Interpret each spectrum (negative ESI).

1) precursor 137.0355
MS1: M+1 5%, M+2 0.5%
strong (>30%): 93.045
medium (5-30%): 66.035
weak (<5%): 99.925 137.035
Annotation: Ion C6H5N2O2-, likely [M-H]- of C6H6N2O2; structure open. (p = 0.98). Observed at 181 s. Energy setting: 35.
Structure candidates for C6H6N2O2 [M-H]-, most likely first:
- Urocanic acid, O=C(O)C=Cc1cnc[nH]1: 0.26
- 2-aminonicotinic acid, Nc1ncccc1C(=O)O: 0.13
- 3-(2H-imidazol-4-yl)prop-2-enoic acid, O=C(O)C=CC1=NCN=C1: 0.07
- none of these: 0.54

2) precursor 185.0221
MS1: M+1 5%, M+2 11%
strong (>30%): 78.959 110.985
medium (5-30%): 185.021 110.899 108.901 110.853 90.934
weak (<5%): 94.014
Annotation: Assigned ions: 110.985 CH4O4P-, 78.959 O3P-. The ion is C4H10O6P-. (p = 0.98). Observed at 181 s. Energy setting: 35.

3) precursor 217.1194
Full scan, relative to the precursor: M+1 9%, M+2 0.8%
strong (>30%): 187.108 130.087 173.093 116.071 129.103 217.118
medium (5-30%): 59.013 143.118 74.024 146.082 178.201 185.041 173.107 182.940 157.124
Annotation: Main product ions: 187.108 C8H15N2O3-, 173.093 C7H13N2O3-, 130.087 C6H12NO2-. The ion is C9H17N2O4-. Class: Carboxylic acids and derivatives. (p = 1.00). Observed at 181 s. Energy setting: 35.

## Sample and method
Organism: Vibrio cholerae
Acquired on: Thermo Fusion Orbitrap
Material: bacterial cells
Method: hilic neg
Strain: N16961 background
Data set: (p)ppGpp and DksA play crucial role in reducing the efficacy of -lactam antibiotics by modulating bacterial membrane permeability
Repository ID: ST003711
